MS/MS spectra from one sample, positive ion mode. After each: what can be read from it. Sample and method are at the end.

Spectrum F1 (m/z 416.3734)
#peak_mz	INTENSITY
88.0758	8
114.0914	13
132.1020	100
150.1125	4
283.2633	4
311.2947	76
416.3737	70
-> Ion formula C24H50NO4+; adduct and structure open. Class: Fatty Acyls. Confidence 1.00. RT = 10.3 min.
Peak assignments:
  88.0758 C4H10NO+
  114.0914 C6H12NO+
  132.1020 C6H14NO2+
  150.1125 C6H16NO3+
  283.2633 C18H35O2+
  311.2947 C20H39O2+
  416.3737 precursor

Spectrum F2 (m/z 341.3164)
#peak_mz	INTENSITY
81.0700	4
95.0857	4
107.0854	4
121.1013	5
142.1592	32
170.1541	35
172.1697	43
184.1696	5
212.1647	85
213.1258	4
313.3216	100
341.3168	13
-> Likely formula C20H40N2O2 ([M+H]+, ion C20H41N2O2+). Confidence 0.97. RT = 10.5 min.
Peak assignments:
  95.0857 C7H11+
  121.1013 C9H13+
  142.1592 C9H20N+
  170.1541 C10H20NO+
  172.1697 C10H22NO+
  184.1696 C11H22NO+
  212.1647 C12H22NO2+
  313.3216 C19H41N2O+ (CO lost)
  341.3168 precursor

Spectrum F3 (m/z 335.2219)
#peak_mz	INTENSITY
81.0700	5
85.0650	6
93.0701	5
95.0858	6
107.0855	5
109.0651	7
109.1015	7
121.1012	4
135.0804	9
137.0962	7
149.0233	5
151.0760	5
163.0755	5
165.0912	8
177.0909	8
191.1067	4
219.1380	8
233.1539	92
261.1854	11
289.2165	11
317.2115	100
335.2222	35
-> Ion formula C20H31O4+; adduct and structure open. Confidence 1.00. RT = 10.5 min.
Peak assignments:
  81.0700 C6H9+
  85.0650 C5H9O+
  93.0701 C7H9+
  95.0858 C7H11+
  107.0855 C8H11+
  109.0651 C7H9O+
  109.1015 C8H13+
  121.1012 C9H13+
  135.0804 C9H11O+
  137.0962 C9H13O+
  149.0233 C8H5O3+
  151.0760 C9H11O2+
  163.0755 C10H11O2+
  165.0912 C10H13O2+
  177.0909 C11H13O2+
  191.1067 C12H15O2+
  219.1380 C14H19O2+
  233.1539 C15H21O2+
  261.1854 C17H25O2+ (C3H6O2 lost)
  289.2165 C19H29O2+ (CH2O2 lost)
  317.2115 C20H29O3+ (H2O lost)
  335.2222 precursor

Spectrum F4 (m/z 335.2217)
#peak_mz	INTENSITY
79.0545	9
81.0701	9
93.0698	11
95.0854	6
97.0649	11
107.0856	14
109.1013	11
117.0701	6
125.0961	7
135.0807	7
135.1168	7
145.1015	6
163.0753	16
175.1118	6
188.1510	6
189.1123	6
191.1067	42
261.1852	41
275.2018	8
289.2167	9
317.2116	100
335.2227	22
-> Ion formula C20H31O4+; adduct and structure open. Confidence 1.00. RT = 10.6 min.
Peak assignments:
  79.0545 C6H7+
  81.0701 C6H9+
  93.0698 C7H9+
  95.0854 C7H11+
  97.0649 C6H9O+
  107.0856 C8H11+
  109.1013 C8H13+
  117.0701 C9H9+
  125.0961 C8H13O+
  135.0807 C9H11O+
  135.1168 C10H15+
  145.1015 C11H13+
  163.0753 C10H11O2+
  175.1118 C12H15O+
  189.1123 C9H17O4+
  191.1067 C12H15O2+
  261.1852 C17H25O2+ (C3H6O2 lost)
  275.2018 C18H27O2+ (C2H4O2 lost)
  289.2167 C19H29O2+ (CH2O2 lost)
  317.2116 C20H29O3+ (H2O lost)
  335.2227 precursor

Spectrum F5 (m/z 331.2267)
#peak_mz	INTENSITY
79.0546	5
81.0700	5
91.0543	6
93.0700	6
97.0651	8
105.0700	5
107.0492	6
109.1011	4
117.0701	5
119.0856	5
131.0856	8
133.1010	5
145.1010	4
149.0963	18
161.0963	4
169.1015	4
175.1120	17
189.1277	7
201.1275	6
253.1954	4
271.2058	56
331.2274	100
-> Likely formula C21H30O3 ([M+H]+, ion C21H31O3+). Confidence 0.90. RT = 10.8 min.
Peak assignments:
  79.0546 C6H7+
  81.0700 C6H9+
  91.0543 C7H7+
  93.0700 C7H9+
  97.0651 C6H9O+
  105.0700 C8H9+
  107.0492 C7H7O+
  109.1011 C8H13+
  117.0701 C9H9+
  119.0856 C9H11+
  131.0856 C10H11+
  133.1010 C10H13+
  145.1010 C11H13+
  149.0963 C10H13O+
  161.0963 C11H13O+
  169.1015 C13H13+
  175.1120 C12H15O+
  189.1277 C13H17O+
  201.1275 C14H17O+
  253.1954 C19H25+ (C2H6O3 lost)
  271.2058 C19H27O+ (C2H4O2 lost)
  331.2274 precursor
Chance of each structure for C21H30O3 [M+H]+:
  COC(=O)C1(C)CCCC2(C)C3CC4C(=O)CC3(C=C4C)CCC12 (0.08)
  COC(=O)C1(C)CCCC2(C)C1CCC1=CC(=O)C3(C)CCC12C3 (0.08)
  C=CC1(C)CCC2=C(CCC3C(C)(C(=O)OC)CCCC23C)C1=O (0.07)
  other (0.77)

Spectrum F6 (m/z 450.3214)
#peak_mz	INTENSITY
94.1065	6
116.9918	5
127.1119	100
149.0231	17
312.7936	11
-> Ion formula C26H44NO5+; adduct and structure open. Confidence 0.95. RT = 11.0 min.
Peak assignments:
  127.1119 C8H15O+
  149.0231 C8H5O3+

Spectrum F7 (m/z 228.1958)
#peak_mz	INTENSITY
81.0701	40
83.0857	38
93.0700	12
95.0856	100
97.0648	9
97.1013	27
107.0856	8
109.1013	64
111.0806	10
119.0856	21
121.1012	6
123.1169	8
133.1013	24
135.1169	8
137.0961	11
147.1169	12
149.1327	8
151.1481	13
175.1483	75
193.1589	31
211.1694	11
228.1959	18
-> Ion formula C13H26NO2+; adduct and structure open. Class: Fatty Acyls. Confidence 1.00. RT = 11.3 min.
Peak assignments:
  81.0701 C6H9+
  83.0857 C6H11+
  93.0700 C7H9+
  95.0856 C7H11+
  97.0648 C6H9O+
  97.1013 C7H13+
  107.0856 C8H11+
  109.1013 C8H13+
  111.0806 C7H11O+
  119.0856 C9H11+
  121.1012 C9H13+
  123.1169 C9H15+
  133.1013 C10H13+ (C3H13NO2 lost)
  135.1169 C10H15+ (C3H11NO2 lost)
  147.1169 C11H15+ (C2H11NO2 lost)
  149.1327 C11H17+ (C2H9NO2 lost)
  151.1481 C11H19+ (C2H7NO2 lost)
  175.1483 C13H19+ (2 H2O + NH3 lost)
  193.1589 C13H21O+ (H2O + NH3 lost)
  211.1694 C13H23O2+ (NH3 lost)
  228.1959 precursor

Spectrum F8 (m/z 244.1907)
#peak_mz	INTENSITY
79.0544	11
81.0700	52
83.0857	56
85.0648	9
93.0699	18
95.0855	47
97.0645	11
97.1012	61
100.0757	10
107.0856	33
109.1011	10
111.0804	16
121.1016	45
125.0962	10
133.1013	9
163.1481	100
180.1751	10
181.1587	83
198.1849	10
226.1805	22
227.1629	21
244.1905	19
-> Ion formula C13H26NO3+; adduct and structure open. Confidence 1.00. RT = 11.3 min.
Peak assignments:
  79.0544 C6H7+
  81.0700 C6H9+
  83.0857 C6H11+
  85.0648 C5H9O+
  93.0699 C7H9+
  95.0855 C7H11+
  97.0645 C6H9O+
  97.1012 C7H13+
  100.0757 C5H10NO+
  107.0856 C8H11+
  109.1011 C8H13+
  111.0804 C7H11O+
  121.1016 C9H13+
  125.0962 C8H13O+
  133.1013 C10H13+
  163.1481 C12H19+ (CH7NO3 lost)
  180.1751 C12H22N+ (CH2O2 + H2O lost)
  181.1587 C12H21O+ (CH5NO2 lost)
  198.1849 C12H24NO+ (CH2O2 lost)
  226.1805 C13H24NO2+ (H2O lost)
  244.1905 precursor

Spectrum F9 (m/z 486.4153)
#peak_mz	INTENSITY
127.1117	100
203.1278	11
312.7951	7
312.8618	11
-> Ion formula C28H56NO5+; adduct and structure open. Confidence 0.96. RT = 11.5 min.
Peak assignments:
  127.1117 C8H15O+
  203.1278 C10H19O4+

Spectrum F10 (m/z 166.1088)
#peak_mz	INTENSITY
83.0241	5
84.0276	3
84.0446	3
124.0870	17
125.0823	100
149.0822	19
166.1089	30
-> Ion formula C7H12N5+; adduct and structure open. Confidence 1.00. RT = 11.8 min.
Peak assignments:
  124.0870 C6H10N3+ (CH2N2 lost)
  125.0823 C5H9N4+ (C2H3N lost)
  149.0822 C7H9N4+ (NH3 lost)
  166.1089 precursor

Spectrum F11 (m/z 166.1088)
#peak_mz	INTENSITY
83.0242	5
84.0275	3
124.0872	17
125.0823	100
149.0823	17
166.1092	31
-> Ion formula C7H12N5+; adduct and structure open. Confidence 1.00. RT = 11.9 min.
Peak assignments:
  124.0872 C6H10N3+ (CH2N2 lost)
  125.0823 C5H9N4+ (C2H3N lost)
  149.0823 C7H9N4+ (NH3 lost)
  166.1092 precursor

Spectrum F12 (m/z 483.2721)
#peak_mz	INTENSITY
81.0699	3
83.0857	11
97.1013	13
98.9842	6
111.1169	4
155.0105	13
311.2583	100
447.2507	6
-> Likely formula C22H43O9P ([M+H]+, ion C22H44O9P+). Class: Glycerophospholipids. Confidence 0.99. RT = 13.1 min.
Peak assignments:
  83.0857 C6H11+
  97.1013 C7H13+
  98.9842 H4O4P+
  111.1169 C8H15+
  155.0105 C3H8O5P+
  311.2583 C19H35O3+
  447.2507 C22H40O7P+ (2 H2O lost)

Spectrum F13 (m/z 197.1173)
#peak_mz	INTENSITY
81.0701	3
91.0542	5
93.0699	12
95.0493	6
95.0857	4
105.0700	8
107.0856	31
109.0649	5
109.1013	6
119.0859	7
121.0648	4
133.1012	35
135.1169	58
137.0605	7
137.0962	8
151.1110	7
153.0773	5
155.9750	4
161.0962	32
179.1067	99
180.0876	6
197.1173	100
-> C11H16O3, seen as [M+H]+. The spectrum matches Loliolide, CC1(C)CC(O)CC2(C)OC(=O)C=C12 (MSI level 2). Class: Organoheterocyclic compounds / Benzofurans. RT = 13.4 min.
Peak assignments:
  81.0701 C6H9+
  91.0542 C7H7+
  93.0699 C7H9+
  95.0493 C6H7O+
  95.0857 C7H11+
  105.0700 C8H9+ (C3H8O3 lost)
  107.0856 C8H11+ (C3H6O3 lost)
  109.0649 C7H9O+ (C4H8O2 lost)
  109.1013 C8H13+ (C3H4O3 lost)
  119.0859 C9H11+ (C2H6O3 lost)
  121.0648 C8H9O+ (C3H8O2 lost)
  133.1012 C10H13+ (CH2O2 + H2O lost)
  135.1169 C10H15+ (CH2O3 lost)
  137.0605 C8H9O2+ (C3H8O lost)
  137.0962 C9H13O+ (C2H4O2 lost)
  151.1110 C10H15O+ (CH2O2 lost)
  161.0962 C11H13O+ (2 H2O lost)
  179.1067 C11H15O2+ (H2O lost)
  197.1173 precursor

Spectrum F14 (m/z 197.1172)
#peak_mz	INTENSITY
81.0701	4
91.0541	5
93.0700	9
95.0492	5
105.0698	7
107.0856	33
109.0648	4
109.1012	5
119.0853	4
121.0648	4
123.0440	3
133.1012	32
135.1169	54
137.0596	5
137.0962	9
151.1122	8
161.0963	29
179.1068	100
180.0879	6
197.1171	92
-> Loliolide, C11H16O3, [M+H]+, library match (level 2). SMILES C1(O)CC(C)(C)C2=CC(=O)OC2(C)C1. RT = 13.5 min.
Peak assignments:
  81.0701 C6H9+
  91.0541 C7H7+
  93.0700 C7H9+
  95.0492 C6H7O+
  105.0698 C8H9+ (C3H8O3 lost)
  107.0856 C8H11+ (C3H6O3 lost)
  109.0648 C7H9O+ (C4H8O2 lost)
  109.1012 C8H13+ (C3H4O3 lost)
  119.0853 C9H11+ (C2H6O3 lost)
  121.0648 C8H9O+ (C3H8O2 lost)
  123.0440 C7H7O2+ (C4H10O lost)
  133.1012 C10H13+ (CH2O2 + H2O lost)
  135.1169 C10H15+ (CH2O3 lost)
  137.0596 C8H9O2+ (C3H8O lost)
  137.0962 C9H13O+ (C2H4O2 lost)
  151.1122 C10H15O+ (CH2O2 lost)
  161.0963 C11H13O+ (2 H2O lost)
  179.1068 C11H15O2+ (H2O lost)
  197.1171 precursor

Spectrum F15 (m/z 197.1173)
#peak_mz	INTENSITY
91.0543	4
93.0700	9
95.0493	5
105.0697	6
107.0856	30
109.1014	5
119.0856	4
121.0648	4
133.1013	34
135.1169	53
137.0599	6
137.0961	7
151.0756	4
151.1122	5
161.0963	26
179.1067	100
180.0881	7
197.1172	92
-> Level 2: Loliolide | C11H16O3 | [M+H]+ | CC1(C)CC(O)CC2(C)OC(=O)C=C12. Compound class: Benzofurans. RT = 13.6 min.
Peak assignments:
  91.0543 C7H7+
  93.0700 C7H9+
  95.0493 C6H7O+
  105.0697 C8H9+ (C3H8O3 lost)
  107.0856 C8H11+ (C3H6O3 lost)
  109.1014 C8H13+ (C3H4O3 lost)
  119.0856 C9H11+ (C2H6O3 lost)
  121.0648 C8H9O+ (C3H8O2 lost)
  133.1013 C10H13+ (CH2O2 + H2O lost)
  135.1169 C10H15+ (CH2O3 lost)
  137.0599 C8H9O2+ (C3H8O lost)
  137.0961 C9H13O+ (C2H4O2 lost)
  151.0756 C9H11O2+ (C2H6O lost)
  151.1122 C10H15O+ (CH2O2 lost)
  161.0963 C11H13O+ (2 H2O lost)
  179.1067 C11H15O2+ (H2O lost)
  197.1172 precursor

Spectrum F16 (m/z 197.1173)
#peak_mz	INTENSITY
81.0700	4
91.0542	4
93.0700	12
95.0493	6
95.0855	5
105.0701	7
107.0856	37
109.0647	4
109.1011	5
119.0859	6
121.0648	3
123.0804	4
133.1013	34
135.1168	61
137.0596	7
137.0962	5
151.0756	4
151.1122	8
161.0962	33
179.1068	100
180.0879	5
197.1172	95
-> Level 2: Loliolide | C11H16O3 | [M+H]+ | O1C(=O)C=C2C(C)(C)CC(O)CC12C. (Organoheterocyclic compounds > Benzofurans). RT = 13.7 min.
Peak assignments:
  81.0700 C6H9+
  91.0542 C7H7+
  93.0700 C7H9+
  95.0493 C6H7O+
  95.0855 C7H11+
  105.0701 C8H9+ (C3H8O3 lost)
  107.0856 C8H11+ (C3H6O3 lost)
  109.0647 C7H9O+ (C4H8O2 lost)
  109.1011 C8H13+ (C3H4O3 lost)
  119.0859 C9H11+ (C2H6O3 lost)
  121.0648 C8H9O+ (C3H8O2 lost)
  123.0804 C8H11O+ (C3H6O2 lost)
  133.1013 C10H13+ (CH2O2 + H2O lost)
  135.1168 C10H15+ (CH2O3 lost)
  137.0596 C8H9O2+ (C3H8O lost)
  137.0962 C9H13O+ (C2H4O2 lost)
  151.0756 C9H11O2+ (C2H6O lost)
  151.1122 C10H15O+ (CH2O2 lost)
  161.0962 C11H13O+ (2 H2O lost)
  179.1068 C11H15O2+ (H2O lost)
  197.1172 precursor

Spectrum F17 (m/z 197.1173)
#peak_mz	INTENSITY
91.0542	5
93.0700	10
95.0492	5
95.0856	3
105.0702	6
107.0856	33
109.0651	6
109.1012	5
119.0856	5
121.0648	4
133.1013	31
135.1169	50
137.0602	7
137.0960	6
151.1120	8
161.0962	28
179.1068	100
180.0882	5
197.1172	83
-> Loliolide, C11H16O3, [M+H]+, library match (level 2). SMILES C1(C)(C)CC(O)CC2(C)OC(=O)C=C12. RT = 13.8 min.
Peak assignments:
  91.0542 C7H7+
  93.0700 C7H9+
  95.0492 C6H7O+
  95.0856 C7H11+
  105.0702 C8H9+ (C3H8O3 lost)
  107.0856 C8H11+ (C3H6O3 lost)
  109.0651 C7H9O+ (C4H8O2 lost)
  109.1012 C8H13+ (C3H4O3 lost)
  119.0856 C9H11+ (C2H6O3 lost)
  121.0648 C8H9O+ (C3H8O2 lost)
  133.1013 C10H13+ (CH2O2 + H2O lost)
  135.1169 C10H15+ (CH2O3 lost)
  137.0602 C8H9O2+ (C3H8O lost)
  137.0960 C9H13O+ (C2H4O2 lost)
  151.1120 C10H15O+ (CH2O2 lost)
  161.0962 C11H13O+ (2 H2O lost)
  179.1068 C11H15O2+ (H2O lost)
  197.1172 precursor

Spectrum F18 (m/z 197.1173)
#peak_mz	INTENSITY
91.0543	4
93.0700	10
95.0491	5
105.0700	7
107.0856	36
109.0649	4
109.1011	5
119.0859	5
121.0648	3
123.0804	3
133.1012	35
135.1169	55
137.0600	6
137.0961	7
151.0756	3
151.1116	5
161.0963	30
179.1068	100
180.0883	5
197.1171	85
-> C11H16O3, seen as [M+H]+. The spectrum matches Loliolide, CC1(C)CC(O)CC2(C)OC(=O)C=C12 (MSI level 2). (Benzofurans). RT = 13.9 min.
Peak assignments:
  91.0543 C7H7+
  93.0700 C7H9+
  95.0491 C6H7O+
  105.0700 C8H9+ (C3H8O3 lost)
  107.0856 C8H11+ (C3H6O3 lost)
  109.0649 C7H9O+ (C4H8O2 lost)
  109.1011 C8H13+ (C3H4O3 lost)
  119.0859 C9H11+ (C2H6O3 lost)
  121.0648 C8H9O+ (C3H8O2 lost)
  123.0804 C8H11O+ (C3H6O2 lost)
  133.1012 C10H13+ (CH2O2 + H2O lost)
  135.1169 C10H15+ (CH2O3 lost)
  137.0600 C8H9O2+ (C3H8O lost)
  137.0961 C9H13O+ (C2H4O2 lost)
  151.0756 C9H11O2+ (C2H6O lost)
  151.1116 C10H15O+ (CH2O2 lost)
  161.0963 C11H13O+ (2 H2O lost)
  179.1068 C11H15O2+ (H2O lost)
  197.1171 precursor

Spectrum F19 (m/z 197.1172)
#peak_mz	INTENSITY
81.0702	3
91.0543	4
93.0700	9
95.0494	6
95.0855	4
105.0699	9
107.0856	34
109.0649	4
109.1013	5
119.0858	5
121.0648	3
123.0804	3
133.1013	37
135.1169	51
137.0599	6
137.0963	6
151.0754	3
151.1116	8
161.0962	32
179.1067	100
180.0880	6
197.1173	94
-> Putatively Loliolide (C11H16O3, [M+H]+): CC1(C)CC(O)CC2(C)OC(=O)C=C12. RT = 14.0 min.
Peak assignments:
  81.0702 C6H9+
  91.0543 C7H7+
  93.0700 C7H9+
  95.0494 C6H7O+
  95.0855 C7H11+
  105.0699 C8H9+ (C3H8O3 lost)
  107.0856 C8H11+ (C3H6O3 lost)
  109.0649 C7H9O+ (C4H8O2 lost)
  109.1013 C8H13+ (C3H4O3 lost)
  119.0858 C9H11+ (C2H6O3 lost)
  121.0648 C8H9O+ (C3H8O2 lost)
  123.0804 C8H11O+ (C3H6O2 lost)
  133.1013 C10H13+ (CH2O2 + H2O lost)
  135.1169 C10H15+ (CH2O3 lost)
  137.0599 C8H9O2+ (C3H8O lost)
  137.0963 C9H13O+ (C2H4O2 lost)
  151.0754 C9H11O2+ (C2H6O lost)
  151.1116 C10H15O+ (CH2O2 lost)
  161.0962 C11H13O+ (2 H2O lost)
  179.1067 C11H15O2+ (H2O lost)
  197.1173 precursor

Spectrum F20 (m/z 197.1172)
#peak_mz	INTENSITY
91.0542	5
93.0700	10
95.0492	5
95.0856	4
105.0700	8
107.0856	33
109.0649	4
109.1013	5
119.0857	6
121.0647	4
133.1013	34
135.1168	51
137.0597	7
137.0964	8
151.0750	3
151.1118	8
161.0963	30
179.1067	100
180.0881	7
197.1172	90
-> C11H16O3, seen as [M+H]+. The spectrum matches Loliolide, CC1(C)CC(O)CC2(C)OC(=O)C=C12 (MSI level 2). Belongs to Organoheterocyclic compounds > Benzofurans. RT = 14.1 min.
Peak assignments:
  91.0542 C7H7+
  93.0700 C7H9+
  95.0492 C6H7O+
  95.0856 C7H11+
  105.0700 C8H9+ (C3H8O3 lost)
  107.0856 C8H11+ (C3H6O3 lost)
  109.0649 C7H9O+ (C4H8O2 lost)
  109.1013 C8H13+ (C3H4O3 lost)
  119.0857 C9H11+ (C2H6O3 lost)
  121.0647 C8H9O+ (C3H8O2 lost)
  133.1013 C10H13+ (CH2O2 + H2O lost)
  135.1168 C10H15+ (CH2O3 lost)
  137.0597 C8H9O2+ (C3H8O lost)
  137.0964 C9H13O+ (C2H4O2 lost)
  151.0750 C9H11O2+ (C2H6O lost)
  151.1118 C10H15O+ (CH2O2 lost)
  161.0963 C11H13O+ (2 H2O lost)
  179.1067 C11H15O2+ (H2O lost)
  197.1172 precursor

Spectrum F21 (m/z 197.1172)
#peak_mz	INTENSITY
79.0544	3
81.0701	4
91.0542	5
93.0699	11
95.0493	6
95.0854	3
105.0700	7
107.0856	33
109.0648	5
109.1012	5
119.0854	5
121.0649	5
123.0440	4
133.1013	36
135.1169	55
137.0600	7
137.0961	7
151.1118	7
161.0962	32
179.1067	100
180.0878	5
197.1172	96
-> [M+H]+, C11H16O3, CC1(C)CC(O)CC2(C)OC(=O)C=C12, Loliolide [level 2]. RT = 14.1 min.
Peak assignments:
  79.0544 C6H7+
  81.0701 C6H9+
  91.0542 C7H7+
  93.0699 C7H9+
  95.0493 C6H7O+
  95.0854 C7H11+
  105.0700 C8H9+ (C3H8O3 lost)
  107.0856 C8H11+ (C3H6O3 lost)
  109.0648 C7H9O+ (C4H8O2 lost)
  109.1012 C8H13+ (C3H4O3 lost)
  119.0854 C9H11+ (C2H6O3 lost)
  121.0649 C8H9O+ (C3H8O2 lost)
  123.0440 C7H7O2+ (C4H10O lost)
  133.1013 C10H13+ (CH2O2 + H2O lost)
  135.1169 C10H15+ (CH2O3 lost)
  137.0600 C8H9O2+ (C3H8O lost)
  137.0961 C9H13O+ (C2H4O2 lost)
  151.1118 C10H15O+ (CH2O2 lost)
  161.0962 C11H13O+ (2 H2O lost)
  179.1067 C11H15O2+ (H2O lost)
  197.1172 precursor

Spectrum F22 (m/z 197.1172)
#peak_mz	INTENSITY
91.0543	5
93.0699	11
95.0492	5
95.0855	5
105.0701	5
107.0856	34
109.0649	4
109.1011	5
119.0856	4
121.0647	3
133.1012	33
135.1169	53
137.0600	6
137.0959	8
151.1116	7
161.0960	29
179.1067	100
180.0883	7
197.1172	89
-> Level 2: Loliolide | C11H16O3 | [M+H]+ | CC1(C)CC(O)CC2(C)OC(=O)C=C12. Class: Organoheterocyclic compounds > Benzofurans. RT = 14.2 min.
Peak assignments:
  91.0543 C7H7+
  93.0699 C7H9+
  95.0492 C6H7O+
  95.0855 C7H11+
  105.0701 C8H9+ (C3H8O3 lost)
  107.0856 C8H11+ (C3H6O3 lost)
  109.0649 C7H9O+ (C4H8O2 lost)
  109.1011 C8H13+ (C3H4O3 lost)
  119.0856 C9H11+ (C2H6O3 lost)
  121.0647 C8H9O+ (C3H8O2 lost)
  133.1012 C10H13+ (CH2O2 + H2O lost)
  135.1169 C10H15+ (CH2O3 lost)
  137.0600 C8H9O2+ (C3H8O lost)
  137.0959 C9H13O+ (C2H4O2 lost)
  151.1116 C10H15O+ (CH2O2 lost)
  161.0960 C11H13O+ (2 H2O lost)
  179.1067 C11H15O2+ (H2O lost)
  197.1172 precursor

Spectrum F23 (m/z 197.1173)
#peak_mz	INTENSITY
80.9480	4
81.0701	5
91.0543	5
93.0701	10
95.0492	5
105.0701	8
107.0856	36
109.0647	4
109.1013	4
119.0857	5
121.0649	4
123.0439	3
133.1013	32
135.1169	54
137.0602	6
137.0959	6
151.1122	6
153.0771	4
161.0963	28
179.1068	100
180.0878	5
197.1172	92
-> Loliolide, C11H16O3, [M+H]+, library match (level 2). SMILES CC1(C)CC(O)CC2(C)OC(=O)C=C12. RT = 14.3 min.
Peak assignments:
  81.0701 C6H9+
  91.0543 C7H7+
  93.0701 C7H9+
  95.0492 C6H7O+
  105.0701 C8H9+ (C3H8O3 lost)
  107.0856 C8H11+ (C3H6O3 lost)
  109.0647 C7H9O+ (C4H8O2 lost)
  109.1013 C8H13+ (C3H4O3 lost)
  119.0857 C9H11+ (C2H6O3 lost)
  121.0649 C8H9O+ (C3H8O2 lost)
  123.0439 C7H7O2+ (C4H10O lost)
  133.1013 C10H13+ (CH2O2 + H2O lost)
  135.1169 C10H15+ (CH2O3 lost)
  137.0602 C8H9O2+ (C3H8O lost)
  137.0959 C9H13O+ (C2H4O2 lost)
  151.1122 C10H15O+ (CH2O2 lost)
  161.0963 C11H13O+ (2 H2O lost)
  179.1068 C11H15O2+ (H2O lost)
  197.1172 precursor

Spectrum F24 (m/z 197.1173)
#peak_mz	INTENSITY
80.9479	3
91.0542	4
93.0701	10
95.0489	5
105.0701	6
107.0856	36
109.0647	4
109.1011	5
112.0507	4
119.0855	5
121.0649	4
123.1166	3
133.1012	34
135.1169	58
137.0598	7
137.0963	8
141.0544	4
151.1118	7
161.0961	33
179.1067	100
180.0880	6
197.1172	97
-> Level 2: Loliolide | C11H16O3 | [M+H]+ | CC1(C)CC(O)CC2(C)OC(=O)C=C12. RT = 14.4 min.
Peak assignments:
  91.0542 C7H7+
  93.0701 C7H9+
  95.0489 C6H7O+
  105.0701 C8H9+ (C3H8O3 lost)
  107.0856 C8H11+ (C3H6O3 lost)
  109.0647 C7H9O+ (C4H8O2 lost)
  109.1011 C8H13+ (C3H4O3 lost)
  119.0855 C9H11+ (C2H6O3 lost)
  121.0649 C8H9O+ (C3H8O2 lost)
  123.1166 C9H15+ (C2H2O3 lost)
  133.1012 C10H13+ (CH2O2 + H2O lost)
  135.1169 C10H15+ (CH2O3 lost)
  137.0598 C8H9O2+ (C3H8O lost)
  137.0963 C9H13O+ (C2H4O2 lost)
  151.1118 C10H15O+ (CH2O2 lost)
  161.0961 C11H13O+ (2 H2O lost)
  179.1067 C11H15O2+ (H2O lost)
  197.1172 precursor

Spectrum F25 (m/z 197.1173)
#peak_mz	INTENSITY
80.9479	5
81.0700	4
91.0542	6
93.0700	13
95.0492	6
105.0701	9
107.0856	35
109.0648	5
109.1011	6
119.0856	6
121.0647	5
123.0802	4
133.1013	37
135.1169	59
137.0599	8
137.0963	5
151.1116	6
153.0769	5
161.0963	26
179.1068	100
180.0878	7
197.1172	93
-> [M+H]+, C11H16O3, CC1(C)CC(O)CC2(C)OC(=O)C=C12, Loliolide [level 2]. Class: Benzofurans. RT = 14.5 min.
Peak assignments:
  81.0700 C6H9+
  91.0542 C7H7+
  93.0700 C7H9+
  95.0492 C6H7O+
  105.0701 C8H9+ (C3H8O3 lost)
  107.0856 C8H11+ (C3H6O3 lost)
  109.0648 C7H9O+ (C4H8O2 lost)
  109.1011 C8H13+ (C3H4O3 lost)
  119.0856 C9H11+ (C2H6O3 lost)
  121.0647 C8H9O+ (C3H8O2 lost)
  123.0802 C8H11O+ (C3H6O2 lost)
  133.1013 C10H13+ (CH2O2 + H2O lost)
  135.1169 C10H15+ (CH2O3 lost)
  137.0599 C8H9O2+ (C3H8O lost)
  137.0963 C9H13O+ (C2H4O2 lost)
  151.1116 C10H15O+ (CH2O2 lost)
  161.0963 C11H13O+ (2 H2O lost)
  179.1068 C11H15O2+ (H2O lost)
  197.1172 precursor

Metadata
Source given for the study: Ocean Environmental Samples
Instrument: Q Exactive
Method: Q Exactive
Title: 220420 EcoHABMBARI0421 EnvMetabOrbi
Keywords: Ocean
Accession: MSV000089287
